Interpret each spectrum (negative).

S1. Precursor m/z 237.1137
137.097 100 C9H13O- loss of C4H4O3
121.066 16 C8H9O- loss of C5H8O3
Assignment: The ion is C13H17O4-. Energy setting: 27.5.

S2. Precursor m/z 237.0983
113.025 23 C5H5O3- loss of C4H12O4
107.050 23 C7H7O- loss of C2H10O6
101.025 70 C4H5O3- loss of C5H12O4
89.025 32 C3H5O3- loss of C6H12O4
85.030 39 C4H5O2- loss of C5H12O5
74.025 23
73.041 20
73.030 28 C3H5O2- loss of C6H12O5
71.014 77 C3H3O2- loss of C6H14O5
59.014 100 C2H3O2- loss of C7H14O5
Assignment: Ion C9H17O7-, likely [M-H]- of C9H18O7; structure open. Likely class: Organooxygen compounds. Energy setting: 27.5.
Chance of each structure for C9H18O7 [M-H]-: 0.19 2-Hydroxypropyl beta-D-glucopyranoside, CC(O)COC1OC(CO)C(O)C(O)C1O; 0.05 2-(hydroxymethyl)-6-(1-hydroxypropoxy)oxane-3,4,5-triol, CCC(O)OC1OC(CO)C(O)C(O)C1O; 0.03 CC(CO)OC1OC(CO)C(O)C(O)C1O (in silico); 0.73 other

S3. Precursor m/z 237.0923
237.092 100 precursor
193.161 2
135.045 4 C8H7O2- loss of C8H6
121.030 2 C7H5O2- loss of C9H8
119.051 5 C8H7O- loss of C8H6O
117.035 34 C8H5O- loss of C8H8O
116.929 1
91.055 11 C7H7- loss of C9H6O2
Assignment: Ion C16H13O2-, likely [M-H]- of C16H14O2; structure open. Energy setting: 27.5.
Chance of each structure for C16H14O2 [M-H]-: 0.17 O=C(Cc1ccccc1)C(O)=Cc1ccccc1 (in silico); 0.04 O=C(C=C(O)Cc1ccccc1)c1ccccc1; 0.79 other

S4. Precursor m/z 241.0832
241.083 100 precursor
215.023 5
213.055 4
213.009 6
197.130 18
153.013 5
151.052 19 C7H7N2O2- loss of C3H6O3
125.036 11 C5H5N2O2- loss of C5H8O3
125.025 3 C6H5O3- loss of C4H8N2O2
59.014 15 C2H3O2- loss of C8H10N2O3
Assignment: Ion C10H13N2O5-, likely [M-H]- of C10H14N2O5; structure open. Energy setting: 27.5.
Chance of each structure for C10H14N2O5 [M-H]-: 0.30 Thymidine, Cc1cn(C2CC(O)C(CO)O2)c(=O)[nH]c1=O; 0.06 CC(=O)c1cn(C2CC(O)C(CO)O2)c(=O)[nH]1; 0.05 CC(=O)C1=NC(=O)N(C2CC(O)C(CO)O2)C1; 0.59 other

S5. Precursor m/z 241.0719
197.118 12
179.071 11 C10H11O3- loss of CH2O3
153.128 5
153.092 100 C9H13O2- loss of C2O4
107.087 4 C8H11- loss of C3H2O6
97.066 6 C6H9O- loss of C5H4O5
73.029 24 C3H5O2- loss of C8H8O4
Assignment: Ion C11H13O6-, likely [M-H]- of C11H14O6; structure open. Energy setting: 27.5.

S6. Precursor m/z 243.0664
243.066 100 precursor
241.051 6
226.064 18 C14H10O3-•
225.056 6 C14H9O3- loss of H2O
197.061 4 C13H9O2- loss of CH2O2
135.045 6 C8H7O2- loss of C6H4O2
130.087 5
121.030 30 C7H5O2- loss of C7H6O2
109.030 7 C6H5O2- loss of C8H6O2
93.035 5 C6H5O- loss of C8H6O3
Assignment: The ion is C14H11O4-. Energy setting: 27.5.

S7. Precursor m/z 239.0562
239.055 100 precursor
195.067 9 C10H11O4- loss of CO2
179.035 90 C9H7O4- (piece *C(O)(Cc1ccc(O)cc1)C(=O)O)
177.056 56 C10H9O3- loss of CH2O3
149.061 54 C9H9O2- loss of C2H2O4
133.066 20 C9H9O- loss of C2H2O5
121.030 7 C7H5O2- loss of C4H6O4
107.050 37 C7H7O- (piece *Cc1ccc(O)cc1)
106.043 6
87.009 13 C3H3O3- loss of C8H8O3
Assignment: C11H12O6, seen as [M-H]-. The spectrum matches Eucomic acid, O=C(O)CC(O)(Cc1ccc(O)cc1)C(=O)O (MSI level 2). Energy setting: 27.5.

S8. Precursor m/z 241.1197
241.120 100 precursor
197.130 89 C10H17N2O2- loss of CO2
141.104 23 C7H13N2O- loss of C4H4O3
130.088 11 C6H12NO2- loss of C5H5NO2
127.051 5 C5H7N2O2- loss of C6H10O2
112.041 8 C5H6NO2- loss of C6H11NO2
84.046 5 C4H6NO- loss of C7H11NO3
82.030 32 C4H4NO- loss of C7H13NO3
70.030 5 C3H4NO- loss of C8H13NO3
69.043 5
Assignment: Ion C11H17N2O4-, likely [M-H]- of C11H18N2O4; structure open. Energy setting: 27.5.
Chance of each structure for C11H18N2O4 [M-H]-: 0.41 Pyroglutamylleucine, CC(C)CC(NC(=O)C1CCC(=O)N1)C(=O)O; 0.28 PyroglutamylIsoleucine, CCC(C)C(NC(=O)C1CCC(=O)N1)C(=O)O; 0.05 2-[(5-oxopyrrolidine-2-carbonyl)amino]hexanoic acid, CCCCC(NC(=O)C1CCC(=O)N1)C(=O)O; 0.26 other

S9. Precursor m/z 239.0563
239.056 100 precursor
195.066 11 C10H11O4- loss of CO2
179.035 86 C9H7O4- loss of C2H4O2
177.056 53 C10H9O3- loss of CH2O3
151.040 13
149.061 46 C9H9O2- loss of C2H2O4
133.066 17 C9H9O- loss of C2H2O5
125.025 13
107.050 61 C7H7O- loss of C4H4O5
87.009 11 C3H3O3- loss of C8H8O3
Assignment: Formula C11H12O6, ion [M-H]-. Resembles Eucomic acid (O=C(O)CC(O)(Cc1ccc(O)cc1)C(=O)O) but not peak for peak; possibly an isomer. Energy setting: 27.5.

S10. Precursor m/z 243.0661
243.066 100 precursor
241.051 6
226.064 18 C14H10O3-•
225.056 6 C14H9O3- loss of H2O
213.056 4 C13H9O3- loss of CH2O
197.061 4 C13H9O2- loss of CH2O2
135.045 6 C8H7O2- loss of C6H4O2
121.030 28 C7H5O2- loss of C7H6O2
109.030 6 C6H5O2- loss of C8H6O2
93.035 4 C6H5O- loss of C8H6O3
Assignment: The ion is C14H11O4-. Energy setting: 27.5.

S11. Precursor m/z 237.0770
237.077 19 precursor
219.067 5 C12H11O4- loss of H2O
193.087 100 C11H13O3- loss of CO2
164.048 6
139.040 9 C7H7O3- loss of C5H6O2
Assignment: Ion C12H13O5-, likely [M-H]- of C12H14O5; structure open. Energy setting: 27.5.
Chance of each structure for C12H14O5 [M-H]-: 0.12 CCCC1Cc2c(O)c(O)cc(O)c2C(=O)O1 (in silico); 0.09 CCCC1CC2=C(C(=O)O1)C(O)C1OC1C2=O; 0.05 3-butyl-3,6,7-trihydroxy-2-benzofuran-1-one, CCCCC1(O)OC(=O)c2c1ccc(O)c2O; 0.04 3-demethylpurpurester A, CCCC1(O)OC(=O)c2c1cc(O)c(O)c2C; 0.70 other

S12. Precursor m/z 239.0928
239.093 52 precursor
195.103 74 C11H15O3- loss of CO2
177.092 15 C11H13O2- loss of CH2O3
159.103 19
151.113 34 C10H15O- loss of C2O4
137.061 22 C8H9O2- loss of C4H6O3
133.103 100 C10H13- loss of C2H2O5
96.960 47
93.071 50 C7H9- loss of C5H6O5
71.050 20 C4H7O- loss of C8H8O4
Assignment: Ion C12H15O5-, likely [M-H]- of C12H16O5; structure open. Energy setting: 27.5.
